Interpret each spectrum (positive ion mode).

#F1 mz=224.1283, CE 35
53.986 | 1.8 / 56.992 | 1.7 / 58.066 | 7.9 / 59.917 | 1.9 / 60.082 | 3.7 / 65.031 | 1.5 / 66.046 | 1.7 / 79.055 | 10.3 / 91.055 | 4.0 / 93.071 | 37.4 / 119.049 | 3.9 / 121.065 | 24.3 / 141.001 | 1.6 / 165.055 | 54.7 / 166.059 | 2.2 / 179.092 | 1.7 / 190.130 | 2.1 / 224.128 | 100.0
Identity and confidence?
Composition C12H18NO3+; not identified further. (p = 1.00). Eluted at 19.7 min.
Peak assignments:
  224.128: C12H18NO3+ precursor
  165.055: C9H9O3+ (loss of C3H9N)
  121.065: C8H9O+
  119.049: C8H7O+
  93.071: C7H9+
  91.055: C7H7+
  79.055: C6H7+
  60.082: C3H10N+
  58.066: C3H8N+
Structure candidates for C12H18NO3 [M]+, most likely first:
  tyrosine betaine, C[N+](C)(C)C(Cc1ccc(O)cc1)C(=O)O (10%)
  C[N+](C)(C)CC(OC(=O)O)c1ccccc1 (in silico) (5%)
  none of these (85%)

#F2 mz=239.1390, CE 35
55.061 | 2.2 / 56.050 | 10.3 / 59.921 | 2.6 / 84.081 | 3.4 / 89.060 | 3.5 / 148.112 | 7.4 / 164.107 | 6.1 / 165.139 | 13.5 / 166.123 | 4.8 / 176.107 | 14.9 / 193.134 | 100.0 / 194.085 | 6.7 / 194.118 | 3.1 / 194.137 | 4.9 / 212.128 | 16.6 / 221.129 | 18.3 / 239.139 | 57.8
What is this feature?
Composition C12H19N2O3+; not identified further. (p = 0.98). Eluted at 19.7 min.
Peak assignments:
  239.139: C12H19N2O3+ precursor
  221.129: C12H17N2O2+ (loss of H2O)
  212.128: C11H18NO3+ (loss of HCN)
  193.134: C11H17N2O+ (loss of CH2O2)
  176.107: C11H14NO+ (loss of CH5NO2)
  166.123: C10H16NO+ (loss of C2H3NO2)
  165.139: C10H17N2+ (loss of C2H2O3)
  164.107: C10H14NO+ (loss of C2H5NO2)
  148.112: C10H14N+ (loss of C2H5NO3)
  56.050: C3H6N+

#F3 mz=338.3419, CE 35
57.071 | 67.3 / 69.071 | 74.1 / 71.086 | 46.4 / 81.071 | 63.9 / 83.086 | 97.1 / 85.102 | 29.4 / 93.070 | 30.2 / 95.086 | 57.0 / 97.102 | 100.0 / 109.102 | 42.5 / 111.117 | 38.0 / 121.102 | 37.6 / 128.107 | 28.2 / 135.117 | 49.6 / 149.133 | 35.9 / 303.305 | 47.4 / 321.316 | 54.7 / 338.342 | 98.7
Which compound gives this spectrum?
C22H43NO, seen as [M+H]+: FA 22:1 amide. Belongs to fatty acid amide. Eluted at 19.8 min.
Peak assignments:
  338.342: C22H44NO+ precursor
  321.316: C22H41O+ (loss of NH3)
  149.133: C11H17+
  135.117: C10H15+
  128.107: C7H14NO+
  121.102: C9H13+
  111.117: C8H15+
  109.102: C8H13+
  97.102: C7H13+
  95.086: C7H11+
  93.070: C7H9+
  85.102: C6H13+
  83.086: C6H11+
  81.071: C6H9+
  71.086: C5H11+
  69.071: C5H9+
  57.071: C4H9+

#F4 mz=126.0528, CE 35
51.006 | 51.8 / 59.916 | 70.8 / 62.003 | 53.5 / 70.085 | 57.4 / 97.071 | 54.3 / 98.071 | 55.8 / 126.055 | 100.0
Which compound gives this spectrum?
Not annotated. Eluted at 19.6 min.

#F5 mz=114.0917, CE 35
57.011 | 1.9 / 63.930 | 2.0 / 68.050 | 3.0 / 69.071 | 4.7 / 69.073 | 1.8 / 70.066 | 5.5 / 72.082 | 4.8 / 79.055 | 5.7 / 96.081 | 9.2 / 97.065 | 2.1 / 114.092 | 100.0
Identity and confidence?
Composition C6H12NO+; not identified further. (p = 0.99). Eluted at 19.7 min.
Peak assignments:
  114.092: C6H12NO+ precursor
  97.065: C6H9O+ (loss of NH3)
  96.081: C6H10N+ (loss of H2O)
  79.055: C6H7+ (loss of H2O + NH3)
  72.082: C4H10N+ (loss of C2H2O)
  70.066: C4H8N+ (loss of C2H4O)
  69.071: C5H9+ (loss of CH3NO)
  68.050: C4H6N+ (loss of C2H6O)

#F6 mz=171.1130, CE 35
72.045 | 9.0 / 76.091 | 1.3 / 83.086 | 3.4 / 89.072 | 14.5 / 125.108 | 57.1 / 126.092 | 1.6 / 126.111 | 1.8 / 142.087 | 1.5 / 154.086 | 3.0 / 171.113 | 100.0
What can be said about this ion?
C8H15N2O2+; most likely C8H14N2O2 as [M+H]+. No structure assigned. Likely class: Carboxylic acids and derivatives. (p = 0.84). Eluted at 19.6 min.
Peak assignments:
  171.113: C8H15N2O2+ precursor
  154.086: C8H12NO2+ (loss of NH3)
  125.108: C7H13N2+ (loss of CH2O2)
  89.072: C3H9N2O+ (loss of C5H6O)
  83.086: C6H11+ (loss of C2H4N2O2)
  72.045: C3H6NO+ (loss of C5H9NO)

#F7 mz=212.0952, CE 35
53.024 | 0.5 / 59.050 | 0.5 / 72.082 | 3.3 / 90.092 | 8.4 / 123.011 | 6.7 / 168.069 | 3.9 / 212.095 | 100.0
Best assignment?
Composition C7H18NO4S+; not identified further. (p = 1.00). Eluted at 19.7 min.
Peak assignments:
  212.095: C7H18NO4S+ precursor
  168.069: C5H14NO3S+ (loss of C2H4O)
  123.011: C3H7O3S+ (loss of C4H11NO)
  90.092: C4H12NO+
  72.082: C4H10N+
  59.050: C3H7O+

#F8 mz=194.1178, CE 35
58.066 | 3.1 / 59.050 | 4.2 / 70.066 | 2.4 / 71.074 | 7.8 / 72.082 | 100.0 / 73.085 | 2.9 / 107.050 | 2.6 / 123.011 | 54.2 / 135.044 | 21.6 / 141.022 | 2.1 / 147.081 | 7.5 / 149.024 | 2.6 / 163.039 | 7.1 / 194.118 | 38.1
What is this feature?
Composition C11H16NO2+; not identified further. (p = 1.00). Eluted at 19.7 min.
Peak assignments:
  194.118: C11H16NO2+ precursor
  147.081: C10H11O+ (loss of CH5NO)
  135.044: C8H7O2+ (loss of C3H9N)
  72.082: C4H10N+
  59.050: C3H7O+

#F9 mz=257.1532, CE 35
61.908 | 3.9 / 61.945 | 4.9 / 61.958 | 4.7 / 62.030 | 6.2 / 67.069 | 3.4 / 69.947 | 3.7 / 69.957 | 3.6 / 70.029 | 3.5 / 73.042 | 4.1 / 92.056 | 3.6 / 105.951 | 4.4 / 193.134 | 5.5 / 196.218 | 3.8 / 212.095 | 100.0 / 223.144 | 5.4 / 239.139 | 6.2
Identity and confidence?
No annotation. Eluted at 19.7 min.

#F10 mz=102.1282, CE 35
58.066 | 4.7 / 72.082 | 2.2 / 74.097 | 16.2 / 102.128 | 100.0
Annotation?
C6H16N+; most likely C6H15N as [M+H]+. No structure assigned. Likely class: Organonitrogen compounds. (p = 0.92). Eluted at 19.7 min.
Peak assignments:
  102.128: C6H16N+ precursor
  74.097: C4H12N+ (loss of C2H4)
  72.082: C4H10N+ (loss of C2H6)
  58.066: C3H8N+ (loss of C3H8)
Structure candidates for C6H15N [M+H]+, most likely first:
  Triethylamine, CCN(CC)CC (45%)
  none of these (55%)

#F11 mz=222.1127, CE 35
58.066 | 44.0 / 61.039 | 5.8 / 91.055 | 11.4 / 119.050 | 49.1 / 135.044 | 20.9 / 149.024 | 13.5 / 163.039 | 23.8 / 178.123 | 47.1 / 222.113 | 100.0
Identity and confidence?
Composition C12H16NO3+; not identified further. (p = 1.00). Eluted at 19.7 min.
Peak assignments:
  222.113: C12H16NO3+ precursor
  178.123: C11H16NO+ (loss of CO2)
  163.039: C9H7O3+ (loss of C3H9N)
  149.024: C8H5O3+ (loss of C4H11N)
  135.044: C8H7O2+ (loss of C4H9NO)
  119.050: C8H7O+
  91.055: C7H7+
  58.066: C3H8N+
Structure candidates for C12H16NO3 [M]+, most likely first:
  C[N+](C)(C)CC(=O)c1ccc(C(=O)O)cc1 (in silico) (9%)
  C[N+](C)(C)C(C(=O)O)C(=O)c1ccccc1 (in silico) (7%)
  none of these (84%)

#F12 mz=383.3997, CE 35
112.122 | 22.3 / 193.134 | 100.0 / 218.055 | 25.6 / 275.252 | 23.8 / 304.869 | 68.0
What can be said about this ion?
Unknown. Eluted at 19.8 min.

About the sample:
Source: Bacteroides thetaiotaomicron
Instrument: Thermo Q-Exactive HF
Time: 24 h
Treatment: 13C-labelled inulin tracer
Strain: ATCC 29148
Method: HILIC-HRMS
Material: microbial cells
Study: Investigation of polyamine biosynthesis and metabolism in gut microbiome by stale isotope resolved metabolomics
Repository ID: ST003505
